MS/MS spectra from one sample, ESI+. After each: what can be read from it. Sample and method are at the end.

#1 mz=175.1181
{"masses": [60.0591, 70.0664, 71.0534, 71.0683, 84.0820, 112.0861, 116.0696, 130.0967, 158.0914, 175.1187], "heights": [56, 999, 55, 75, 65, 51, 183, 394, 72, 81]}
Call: Arginine, C6H14N4O2, [M+H]+, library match (level 2). SMILES NC(N)=NCCCC(N)C(=O)O. Eluted at 0.3 min.
Peaks:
  112.0861 C5H10N3+
  116.0696 C5H10NO2+ (*CCCC(N)C(=O)O)
  130.0967 C5H12N3O+
  158.0914 C6H12N3O2+
  175.1187 precursor

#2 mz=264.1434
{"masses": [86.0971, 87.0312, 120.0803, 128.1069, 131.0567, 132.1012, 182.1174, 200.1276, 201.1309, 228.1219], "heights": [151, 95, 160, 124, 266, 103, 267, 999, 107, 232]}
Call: C11H22NO6+; most likely C11H21NO6 as [M+H]+. No structure assigned. Estimated probability 0.97. Eluted at 0.4 min.
Peaks:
  86.0971 C5H12N+
  128.1069 C7H14NO+
  132.1012 C6H14NO2+
  182.1174 C10H16NO2+
  200.1276 C10H18NO3+
  228.1219 C11H18NO4+
Structure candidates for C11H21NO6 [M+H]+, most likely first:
  CC(C)CC(NCC(=O)C(O)C(O)CO)C(=O)O 0.19
  CC(C)CC(NCC1(O)OCC(O)C1O)C(=O)O (in silico) 0.16
  something else 0.65

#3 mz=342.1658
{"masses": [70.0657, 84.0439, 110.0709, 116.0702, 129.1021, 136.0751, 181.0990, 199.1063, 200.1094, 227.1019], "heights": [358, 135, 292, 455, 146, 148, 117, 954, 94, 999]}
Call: C15H24N3O6+; most likely C15H23N3O6 as [M+H]+. No structure assigned. Estimated probability 0.92. Eluted at 0.5 min.
Peaks:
  70.0657 C4H8N+
  84.0439 C4H6NO+
  110.0709 C5H8N3+
  116.0702 C5H10NO2+
  136.0751 C8H10NO+
  199.1063 C9H15N2O3+
  227.1019 C10H15N2O4+
Structure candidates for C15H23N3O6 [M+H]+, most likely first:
  Pro-Glu-Pro, O=C(O)CCC(NC(=O)C1CCCN1)C(=O)N1CCCC1C(=O)O 0.24
  something else 0.76

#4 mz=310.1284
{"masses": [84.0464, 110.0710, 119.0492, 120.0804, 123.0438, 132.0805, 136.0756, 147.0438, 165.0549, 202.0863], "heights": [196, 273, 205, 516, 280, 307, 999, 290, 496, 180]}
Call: The ion is C15H20NO6+. Estimated probability 0.99. Eluted at 0.5 min.
Peaks:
  119.0492 C8H7O+
  123.0438 C7H7O2+
  132.0805 C9H10N+
  136.0756 C8H10NO+
  147.0438 C9H7O2+
  165.0549 C9H9O3+
  202.0863 C12H12NO2+
Structure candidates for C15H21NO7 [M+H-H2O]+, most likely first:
  O=CC(NC(Cc1ccccc1)C(=O)O)C(O)C(O)C(O)CO 0.27
  something else 0.73

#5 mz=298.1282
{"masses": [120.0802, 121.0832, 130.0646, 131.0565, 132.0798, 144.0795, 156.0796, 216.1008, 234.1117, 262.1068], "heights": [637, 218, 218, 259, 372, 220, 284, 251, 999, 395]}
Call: C14H20NO6+; most likely C14H19NO6 as [M+H]+. No structure assigned. Class: Carboxylic acids and derivatives. Estimated probability 0.99. Eluted at 0.6 min.
Peaks:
  130.0646 C9H8N+
  132.0798 C9H10N+
  144.0795 C10H10N+
  156.0796 C11H10N+
  216.1008 C13H14NO2+
  234.1117 C13H16NO3+
  262.1068 C14H16NO4+
Structure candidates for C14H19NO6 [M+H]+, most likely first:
  O=C(O)C(Cc1ccccc1)NCC1(O)OCC(O)C1O 0.28
  O=CC(NC(Cc1ccccc1)C(=O)O)C(O)C(O)CO (in silico) 0.05
  O=C(O)C(Cc1ccccc1)N=CC(O)C(O)C(O)CO (in silico) 0.03
  something else 0.64

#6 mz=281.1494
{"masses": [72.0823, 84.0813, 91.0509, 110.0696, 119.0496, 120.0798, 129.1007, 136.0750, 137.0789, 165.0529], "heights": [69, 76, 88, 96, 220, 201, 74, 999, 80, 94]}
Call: C14H21N2O4+; most likely C14H20N2O4 as [M+H]+. No structure assigned. Estimated probability 0.96. Eluted at 0.7 min.
Peaks:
  84.0813 C5H10N+
  119.0496 C8H7O+
  136.0750 C8H10NO+
Structure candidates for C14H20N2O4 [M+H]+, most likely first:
  CCCC(N)C(=O)NC(Cc1ccc(O)cc1)C(=O)O 0.11
  Tyrosyl-Valine, CC(C)C(NC(=O)C(N)Cc1ccc(O)cc1)C(=O)O 0.05
  CCC(CN)C(=O)NC(Cc1ccc(O)cc1)C(=O)O 0.03
  something else 0.81

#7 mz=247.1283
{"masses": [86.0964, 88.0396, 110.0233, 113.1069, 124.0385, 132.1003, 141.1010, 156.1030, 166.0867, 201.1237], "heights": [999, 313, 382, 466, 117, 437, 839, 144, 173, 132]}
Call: Formula C10H18N2O5, ion [M+H]+. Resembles aspartylleucine (CC(C)CC(NC(=O)C(N)CC(=O)O)C(=O)O) but not peak for peak; possibly an isomer. Eluted at 0.7 min.
Peaks:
  86.0964 C5H12N+
  88.0396 C3H6NO2+
  110.0233 C5H4NO2+
  113.1069 C6H13N2+
  124.0385 C6H6NO2+
  141.1010 C7H13N2O+

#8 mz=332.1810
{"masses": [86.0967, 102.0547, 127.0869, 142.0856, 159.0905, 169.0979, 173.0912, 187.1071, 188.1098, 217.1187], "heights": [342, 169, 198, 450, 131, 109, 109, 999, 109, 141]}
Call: C14H26N3O6+; most likely C14H25N3O6 as [M+H]+. No structure assigned. Estimated probability 0.96. Eluted at 1.0 min.
Peaks:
  86.0967 C5H12N+
  102.0547 C4H8NO2+
  127.0869 C6H11N2O+
  142.0856 C7H12NO2+
  159.0905 C10H11N2+
  173.0912 C7H13N2O3+
  187.1071 C8H15N2O3+
Structure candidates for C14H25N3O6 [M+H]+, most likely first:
  Glu-Ala-Ile, CCC(C)C(NC(=O)C(C)NC(=O)C(N)CCC(=O)O)C(=O)O 0.08
  Glu-Ala-Leu, CC(C)CC(NC(=O)C(C)NC(=O)C(N)CCC(=O)O)C(=O)O 0.03
  something else 0.89

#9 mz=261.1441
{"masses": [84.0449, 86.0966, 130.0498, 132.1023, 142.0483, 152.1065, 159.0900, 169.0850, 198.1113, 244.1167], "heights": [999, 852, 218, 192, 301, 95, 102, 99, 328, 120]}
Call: C11H20N2O5, [M+H]+: gamma-Glutamylleucine or an isomer (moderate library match). CC(C)CC(NC(=O)CCC(N)C(=O)O)C(=O)O. Eluted at 1.1 min.
Peaks:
  84.0449 C4H6NO+
  86.0966 C5H12N+
  130.0498 C5H8NO3+
  132.1023 C6H14NO2+
  152.1065 C9H14NO+
  198.1113 C10H16NO3+

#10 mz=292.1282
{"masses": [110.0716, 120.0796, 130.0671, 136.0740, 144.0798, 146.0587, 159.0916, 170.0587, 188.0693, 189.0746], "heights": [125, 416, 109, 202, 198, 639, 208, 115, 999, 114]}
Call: The ion is C14H18N3O4+. Class: Carboxylic acids and derivatives. Estimated probability 0.99. Eluted at 1.4 min.
Peaks:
  110.0716 C5H8N3+
  144.0798 C10H10N+
  146.0587 C9H8NO+
  159.0916 C10H11N2+
  170.0587 C11H8NO+
  188.0693 C11H10NO2+
Structure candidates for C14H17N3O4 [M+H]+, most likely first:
  NC(CO)C(=O)NC(Cc1c[nH]c2ccccc12)C(=O)O 0.30
  Trp-Ser, NC(Cc1c[nH]c2ccccc12)C(=O)NC(CO)C(=O)O 0.03
  something else 0.67

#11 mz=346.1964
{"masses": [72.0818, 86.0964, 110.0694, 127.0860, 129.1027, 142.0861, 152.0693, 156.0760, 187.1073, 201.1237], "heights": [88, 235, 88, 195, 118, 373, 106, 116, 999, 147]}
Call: C15H28N3O6+; most likely C15H27N3O6 as [M+H]+. No structure assigned. Estimated probability 0.96. Eluted at 2.9 min.
Peaks:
  86.0964 C5H12N+
  127.0860 C6H11N2O+
  142.0861 C7H12NO2+
  152.0693 C8H10NO2+
  156.0760 C6H10N3O2+
  187.1073 C8H15N2O3+

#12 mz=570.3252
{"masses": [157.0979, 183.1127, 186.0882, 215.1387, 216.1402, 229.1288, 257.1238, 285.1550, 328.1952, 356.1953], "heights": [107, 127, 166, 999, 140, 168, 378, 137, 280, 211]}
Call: C25H44N7O8+; most likely C25H43N7O8 as [M+H]+. No structure assigned. Estimated probability 0.91. Eluted at 3.0 min.
Peaks:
  183.1127 C9H15N2O2+
  215.1387 C10H19N2O3+
  229.1288 C9H17N4O3+
  257.1238 C10H17N4O4+
  285.1550 C12H21N4O4+
Structure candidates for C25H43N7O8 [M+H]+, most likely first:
  CC(N)C(=O)NCC(=O)NCC(=O)NC(C)C(=O)NC(C(=O)N1CCCC1C(=O)NC(C(=O)O)C(C)C)C(C)C (in silico) 0.07
  CC(NC(=O)CN)C(=O)NCC(=O)NC(C)C(=O)NC(C(=O)N1CCCC1C(=O)NC(C(=O)O)C(C)C)C(C)C (in silico) 0.03
  something else 0.90

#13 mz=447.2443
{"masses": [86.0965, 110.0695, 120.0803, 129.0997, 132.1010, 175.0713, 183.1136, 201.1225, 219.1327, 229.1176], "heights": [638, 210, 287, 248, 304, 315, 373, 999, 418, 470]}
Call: C19H35N4O8+; most likely C19H34N4O8 as [M+H]+. No structure assigned. Estimated probability 0.95. Eluted at 3.1 min.
Peaks:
  86.0965 C5H12N+
  132.1010 C6H14NO2+
  175.0713 C6H11N2O4+
  201.1225 C9H17N2O3+
  219.1327 C9H19N2O4+
  229.1176 C10H17N2O4+

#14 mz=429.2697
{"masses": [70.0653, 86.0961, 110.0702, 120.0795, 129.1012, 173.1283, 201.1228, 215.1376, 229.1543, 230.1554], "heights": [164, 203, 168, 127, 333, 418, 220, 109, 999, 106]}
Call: C20H37N4O6+; most likely C20H36N4O6 as [M+H]+. No structure assigned. Estimated probability 0.96. Eluted at 3.4 min.
Peaks:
  70.0653 C4H8N+
  86.0961 C5H12N+
  110.0702 C5H8N3+
  173.1283 C8H17N2O2+
  201.1228 C9H17N2O3+
  215.1376 C10H19N2O3+
  229.1543 C11H21N2O3+

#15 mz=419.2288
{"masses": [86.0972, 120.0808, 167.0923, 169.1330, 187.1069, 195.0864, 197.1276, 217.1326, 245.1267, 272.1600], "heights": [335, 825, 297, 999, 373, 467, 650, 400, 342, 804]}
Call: C21H31N4O5+; most likely C21H30N4O5 as [M+H]+. No structure assigned. Estimated probability 0.94. Eluted at 3.4 min.
Peaks:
  167.0923 C7H11N4O+
  169.1330 C9H17N2O+
  187.1069 C8H15N2O3+
  195.0864 C8H11N4O2+
  197.1276 C10H17N2O2+
  217.1326 C13H17N2O+
  245.1267 C14H17N2O2+
  272.1600 C12H22N3O4+
Structure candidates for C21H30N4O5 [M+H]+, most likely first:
  CC(C)C(NC(=O)C1CCCN1C(=O)C(N)Cc1ccccc1)C(=O)NCC(=O)O (in silico) 0.23
  something else 0.77

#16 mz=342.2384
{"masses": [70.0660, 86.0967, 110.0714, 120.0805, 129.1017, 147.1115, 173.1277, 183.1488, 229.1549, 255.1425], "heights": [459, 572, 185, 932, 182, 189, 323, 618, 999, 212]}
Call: C17H32N3O4+; most likely C17H31N3O4 as [M+H]+. No structure assigned. Estimated probability 0.93. Eluted at 3.6 min.
Peaks:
  86.0967 C5H12N+
  110.0714 C5H8N3+
  147.1115 C6H15N2O2+
  173.1277 C8H17N2O2+
  183.1488 C10H19N2O+
  229.1549 C11H21N2O3+

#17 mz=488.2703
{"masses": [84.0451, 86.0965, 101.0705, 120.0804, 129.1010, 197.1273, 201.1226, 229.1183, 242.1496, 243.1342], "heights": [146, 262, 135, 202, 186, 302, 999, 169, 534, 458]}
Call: C21H38N5O8+; most likely C21H37N5O8 as [M+H]+. No structure assigned. Estimated probability 0.91. Eluted at 3.7 min.
Peaks:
  84.0451 C4H6NO+
  86.0965 C5H12N+
  101.0705 C4H9N2O+
  197.1273 C10H17N2O2+
  201.1226 C9H17N2O3+
  229.1183 C10H17N2O4+
  242.1496 C11H20N3O3+
  243.1342 C11H19N2O4+

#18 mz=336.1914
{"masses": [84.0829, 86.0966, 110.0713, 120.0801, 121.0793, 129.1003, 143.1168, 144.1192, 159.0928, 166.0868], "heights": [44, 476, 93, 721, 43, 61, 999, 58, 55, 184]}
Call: C17H26N3O4+; most likely C17H25N3O4 as [M+H]+. No structure assigned. Estimated probability 0.97. Eluted at 3.8 min.
Peaks:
  86.0966 C5H12N+
  110.0713 C5H8N3+
  143.1168 C7H15N2O+
Structure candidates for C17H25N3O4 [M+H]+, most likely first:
  Gly-Leu-Phe, CC(C)CC(NC(=O)CN)C(=O)NC(Cc1ccccc1)C(=O)O 0.20
  Leu-Gly-Phe, CC(C)CC(N)C(=O)NCC(=O)NC(Cc1ccccc1)C(=O)O 0.05
  Val-Ala-Phe, CC(NC(=O)C(N)C(C)C)C(=O)NC(Cc1ccccc1)C(=O)O 0.04
  something else 0.71

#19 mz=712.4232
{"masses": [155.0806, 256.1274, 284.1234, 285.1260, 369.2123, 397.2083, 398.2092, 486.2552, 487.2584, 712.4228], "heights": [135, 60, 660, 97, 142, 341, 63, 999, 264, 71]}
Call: C33H58N7O10+; most likely C33H57N7O10 as [M+H]+. No structure assigned. Estimated probability 0.93. Eluted at 3.9 min.
Peaks:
  155.0806 C7H11N2O2+
  256.1274 C11H18N3O4+
  486.2552 C21H36N5O8+
  712.4228 precursor

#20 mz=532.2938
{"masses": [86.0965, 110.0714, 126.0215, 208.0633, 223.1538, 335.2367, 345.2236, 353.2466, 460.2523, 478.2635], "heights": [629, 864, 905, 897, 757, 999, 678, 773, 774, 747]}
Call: The ion is C26H46NO8S+. Estimated probability 0.98. Eluted at 4.2 min.
Peaks:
  86.0965 C5H12N+
  126.0215 C2H8NO3S+
  208.0633 C7H14NO4S+
  223.1538 C10H23O5+
  335.2367 C24H31O+
  353.2466 C24H33O2+
  460.2523 C26H38NO4S+
Structure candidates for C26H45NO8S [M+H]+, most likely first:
  CC(CCC(=O)NCCS(=O)(=O)O)C1CCC2C3C(O)CC4C(O)C(O)CCC4(C)C3CC(O)C12C 0.10
  CCC12CCC(O)CC1C(O)C(O)C1C3CCC(C(C)CCC(=O)NCCS(=O)(=O)O)C3C(O)CC12 0.06
  something else 0.84

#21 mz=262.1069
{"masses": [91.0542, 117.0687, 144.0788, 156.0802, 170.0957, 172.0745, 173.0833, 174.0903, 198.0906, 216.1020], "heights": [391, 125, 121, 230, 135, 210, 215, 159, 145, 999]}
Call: C14H16NO4+; most likely C14H15NO4 as [M+H]+. No structure assigned. Estimated probability 0.91. Eluted at 4.3 min.
Peaks:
  91.0542 C7H7+
  117.0687 C9H9+
  156.0802 C11H10N+
  170.0957 C12H12N+
  172.0745 C11H10NO+
  173.0833 C11H11NO+•
  174.0903 C11H12NO+
  198.0906 C13H12NO+
  216.1020 C13H14NO2+

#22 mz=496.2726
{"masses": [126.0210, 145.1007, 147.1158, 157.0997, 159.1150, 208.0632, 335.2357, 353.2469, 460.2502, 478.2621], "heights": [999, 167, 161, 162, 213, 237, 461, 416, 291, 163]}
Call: C26H42NO6S+; most likely C26H41NO6S as [M+H]+. No structure assigned. Estimated probability 0.81. Eluted at 4.3 min.
Peaks:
  126.0210 C2H8NO3S+
  145.1007 C11H13+
  147.1158 C11H15+
  157.0997 C12H13+
  208.0632 C7H14NO4S+
  335.2357 C24H31O+
  353.2469 C24H33O2+
  460.2502 C26H38NO4S+
  478.2621 C26H40NO5S+

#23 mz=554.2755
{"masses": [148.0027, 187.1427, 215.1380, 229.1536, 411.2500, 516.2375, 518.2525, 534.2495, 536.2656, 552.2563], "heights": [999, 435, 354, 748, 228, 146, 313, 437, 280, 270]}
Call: C26H45NNaO8S+; most likely C26H45NO8S as [M+Na]+. No structure assigned. Estimated probability 0.98. Eluted at 4.3 min.
Peaks:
  536.2656 C26H43NNaO7S+
Structure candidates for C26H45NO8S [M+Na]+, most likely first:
  CC(CCC(=O)NCCS(=O)(=O)O)C1CCC2C3C(O)C(O)C4CC(O)CCC4(C)C3CC(O)C12C (in silico) 0.07
  CC(CCC(=O)NCCS(=O)(=O)O)C1CCC2(O)C3C(O)CC4CC(O)CC(O)C4(C)C3CCC12C 0.06
  CC(CCC(=O)NCCS(=O)(=O)O)C1CCC2C3C(O)CC4C(O)C(O)CCC4(C)C3CC(O)C12C 0.05
  something else 0.82

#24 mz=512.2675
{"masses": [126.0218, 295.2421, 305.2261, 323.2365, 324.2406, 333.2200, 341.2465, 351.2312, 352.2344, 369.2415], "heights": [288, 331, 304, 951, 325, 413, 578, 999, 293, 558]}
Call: C26H42NO7S+; most likely C26H41NO7S as [M+H]+. No structure assigned. Estimated probability 0.74. Eluted at 4.3 min.
Peaks:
  126.0218 C2H8NO3S+
  295.2421 C22H31+
  305.2261 C23H29+
  323.2365 C23H31O+
  333.2200 C24H29O+
  341.2465 C23H33O2+
  351.2312 C24H31O2+
  369.2415 C24H33O3+

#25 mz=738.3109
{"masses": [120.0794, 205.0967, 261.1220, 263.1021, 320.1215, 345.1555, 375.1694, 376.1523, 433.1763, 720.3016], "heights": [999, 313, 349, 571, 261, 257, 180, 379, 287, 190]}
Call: Level 4: C39H38F3N9O3 | [M+H]+. Eluted at 4.4 min.
Peaks:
  720.3016 C39H37F3N9O2+

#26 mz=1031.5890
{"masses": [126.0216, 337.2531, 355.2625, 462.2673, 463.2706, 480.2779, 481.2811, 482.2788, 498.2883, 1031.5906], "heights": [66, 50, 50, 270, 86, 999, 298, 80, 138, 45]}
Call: The ion is C52H91N2O14S2+. Class: Steroids and steroid derivatives. Estimated probability 1.00. Eluted at 4.5 min.
Peaks:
  126.0216 C2H8NO3S+
  337.2531 C21H37OS+
  355.2625 C24H35O2+
  1031.5906 precursor
Structure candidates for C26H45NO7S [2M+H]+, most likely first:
  taurohyocholic acid, CC(CCC(=O)NCCS(=O)(=O)O)C1CCC2C3C(O)C(O)C4CC(O)CCC4(C)C3CCC12C 0.30
  something else 0.70

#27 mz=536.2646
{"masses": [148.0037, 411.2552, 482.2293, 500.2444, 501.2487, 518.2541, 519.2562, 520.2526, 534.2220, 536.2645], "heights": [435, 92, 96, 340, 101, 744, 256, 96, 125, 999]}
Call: C26H43NNaO7S+; most likely C26H43NO7S as [M+Na]+. No structure assigned. Class: Steroids and steroid derivatives. Estimated probability 0.94. Eluted at 4.6 min.
Peaks:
  148.0037 C2H7NNaO3S+
  411.2552 C23H39O4S+
  518.2541 C26H41NNaO6S+
  536.2645 precursor

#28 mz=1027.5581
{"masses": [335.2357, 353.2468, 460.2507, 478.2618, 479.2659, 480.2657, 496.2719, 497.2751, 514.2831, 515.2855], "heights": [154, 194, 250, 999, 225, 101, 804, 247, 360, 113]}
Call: The ion is C52H87N2O14S2+. Estimated probability 0.99. Eluted at 4.6 min.

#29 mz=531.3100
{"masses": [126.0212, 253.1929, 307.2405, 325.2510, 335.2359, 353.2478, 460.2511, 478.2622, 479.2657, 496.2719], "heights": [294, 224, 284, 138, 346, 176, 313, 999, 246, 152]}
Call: C26H47N2O7S+; most likely C26H43NO7S as [M+NH4]+. No structure assigned. Estimated probability 0.96. Eluted at 4.6 min.
Peaks:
  126.0212 C2H8NO3S+
  253.1929 C19H25+
  325.2510 C23H33O+
  460.2511 C26H38NO4S+
  478.2622 C26H40NO5S+
  496.2719 C26H42NO6S+

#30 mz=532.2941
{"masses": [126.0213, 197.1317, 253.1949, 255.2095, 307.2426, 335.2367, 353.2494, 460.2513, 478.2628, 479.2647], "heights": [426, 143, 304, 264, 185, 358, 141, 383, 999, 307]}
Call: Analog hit: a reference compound | CC(CCC(O)C(C)C(=O)NCCS(=O)(=O)O)C1CCC2C3C(O)CC4CC(O)CCC4(C)C3CC(O)C12C | [M+H]+ | delta -42.0470 | -C3H6. (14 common, 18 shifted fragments) Ion C26H46NO8S+, neutral C26H45NO8S. The formula is firmer than the structure. Eluted at 4.6 min.
Peaks:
  126.0213 C2H8NO3S+
  197.1317 C15H17+
  253.1949 C19H25+
  255.2095 C19H27+
  335.2367 C24H31O+
  353.2494 C21H37O2S+
  460.2513 C26H38NO4S+
  478.2628 C26H40NO5S+

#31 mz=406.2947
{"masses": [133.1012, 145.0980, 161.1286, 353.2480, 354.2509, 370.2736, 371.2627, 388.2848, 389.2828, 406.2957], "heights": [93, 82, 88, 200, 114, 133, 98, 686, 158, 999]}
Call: The ion is C24H40NO4+. Another ion of the same compound would help confirm this. Estimated probability 0.94. Eluted at 4.6 min.
Peaks:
  133.1012 C10H13+
  370.2736 C24H36NO2+
  388.2848 C24H38NO3+
  406.2957 precursor

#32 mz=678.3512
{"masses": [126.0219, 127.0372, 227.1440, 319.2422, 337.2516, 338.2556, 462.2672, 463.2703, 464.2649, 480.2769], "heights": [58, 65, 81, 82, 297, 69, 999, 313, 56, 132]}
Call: C32H56NO12S+; most likely C32H55NO12S as [M+H]+. No structure assigned. Estimated probability 0.93. Eluted at 4.7 min.
Peaks:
  126.0219 C2H8NO3S+
  319.2422 C24H31+
  337.2516 C24H33O+
  462.2672 C22H40NO9+
Structure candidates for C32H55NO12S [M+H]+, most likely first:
  CC(CCC(=O)NCCS(=O)(=O)O)C1CCC2C3C(O)CC4CC(OC5OC(CO)C(O)C(O)C5O)CCC4(C)C3CC(O)C12C 0.43
  something else 0.57

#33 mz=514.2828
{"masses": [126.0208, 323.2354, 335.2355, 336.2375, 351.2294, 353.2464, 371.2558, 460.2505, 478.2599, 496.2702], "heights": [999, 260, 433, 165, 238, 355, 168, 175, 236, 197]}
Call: C26H44NO7S+; most likely C26H43NO7S as [M+H]+. No structure assigned. Estimated probability 0.87. Eluted at 4.7 min.
Peaks:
  126.0208 C2H8NO3S+
  323.2354 C23H31O+
  335.2355 C24H31O+
  351.2294 C24H31O2+
  353.2464 C24H33O2+
  371.2558 C24H35O3+
  460.2505 C26H38NO4S+
  478.2599 C26H40NO5S+
  496.2702 C26H42NO6S+
Structure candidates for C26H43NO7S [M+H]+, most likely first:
  CC(CCC(=O)NCCS(=O)(=O)O)C1CCC2C3C(=O)C(O)C4CC(O)CCC4(C)C3CCC12C (in silico) 0.12
  7-oxo-taurodeoxycholate, CC(CCC(=O)NCCS(=O)(=O)O)C1CCC2C3C(=O)CC4CC(O)CCC4(C)C3CC(O)C12C 0.05
  something else 0.83

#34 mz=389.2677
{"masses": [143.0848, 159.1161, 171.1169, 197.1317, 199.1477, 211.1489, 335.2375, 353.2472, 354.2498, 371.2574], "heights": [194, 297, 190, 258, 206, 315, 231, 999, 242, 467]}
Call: [M+H-2H2O]+ of 3alpha,6beta,7beta,12alpha-Tetrahydroxy-5beta-cholan-24-oic Acid (C24H40O6); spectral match. CC(CCC(=O)O)C1CCC2C3C(O)C(O)C4CC(O)CCC4(C)C3CC(O)C12C Ambiguous: 1beta-Hydroxycholic acid (CC(CCC(=O)O)C1CCC2C3C(O)CC4CC(O)CC(O)C4(C)C3CC(O)C12C) fits too. Eluted at 4.7 min.
Peaks:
  143.0848 C11H11+
  159.1161 C12H15+
  171.1169 C13H15+
  197.1317 C15H17+
  199.1477 C15H19+
  353.2472 C24H33O2+
  371.2574 C24H35O3+

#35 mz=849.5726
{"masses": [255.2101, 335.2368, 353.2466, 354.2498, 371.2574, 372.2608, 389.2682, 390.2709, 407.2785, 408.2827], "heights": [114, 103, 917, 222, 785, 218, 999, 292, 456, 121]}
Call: The ion is C48H81O12+. Estimated probability 0.99. Eluted at 4.8 min.
Peaks:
  255.2101 C19H27+
  335.2368 C24H31O+
  353.2466 C24H33O2+
  371.2574 C24H35O3+
  389.2682 C24H37O4+
  407.2785 C24H39O5+

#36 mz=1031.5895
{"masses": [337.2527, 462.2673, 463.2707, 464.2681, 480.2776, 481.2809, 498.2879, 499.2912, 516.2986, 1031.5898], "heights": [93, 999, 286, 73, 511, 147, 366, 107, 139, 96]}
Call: The ion is C52H91N2O14S2+. Class: Steroids and steroid derivatives. Estimated probability 1.00. Eluted at 4.9 min.
Peaks:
  337.2527 C24H33O+
  1031.5898 precursor

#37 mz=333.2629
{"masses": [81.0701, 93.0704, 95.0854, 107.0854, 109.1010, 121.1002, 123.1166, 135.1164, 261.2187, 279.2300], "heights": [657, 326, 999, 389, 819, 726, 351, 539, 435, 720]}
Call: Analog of 13,14-dihydro Prostaglandin F1-alpha (CCCCCC(O)CCC1C(O)CC(O)C1CCCCCCC(=O)O); mass difference -26.0157, -C2H2. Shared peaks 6, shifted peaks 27. So [M+H]+ of C18H36O5. Suggests C2H2 fewer. Treat the relationship as a lead only. Eluted at 5.1 min.
Peaks:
  81.0701 C6H9+
  93.0704 C7H9+
  95.0854 C7H11+
  107.0854 C8H11+
  109.1010 C8H13+
  121.1002 C9H13+
  123.1166 C9H15+
  135.1164 C10H15+
  279.2300 C18H31O2+

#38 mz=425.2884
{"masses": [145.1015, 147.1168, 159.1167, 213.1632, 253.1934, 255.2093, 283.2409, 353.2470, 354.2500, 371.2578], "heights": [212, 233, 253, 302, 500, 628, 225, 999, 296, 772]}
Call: C24H41O6+; most likely C24H40O6 as [M+H]+. No structure assigned. Estimated probability 0.91. Eluted at 5.2 min.
Peaks:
  145.1015 C11H13+
  147.1168 C11H15+
  159.1167 C12H15+
  213.1632 C16H21+
  283.2409 C21H31+
  353.2470 C24H33O2+
  371.2578 C24H35O3+

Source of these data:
Source given for the study: food metagenome
MS platform: maXis
Sample metadata: material: food; extract: ethanol-water; method: C18 reverse phase, positive ESI, maXis Impact HD
Dataset: GFOP - Food - Plate1-26;28
Keywords: Food, Global FoodOmics, GFOP, Beverage
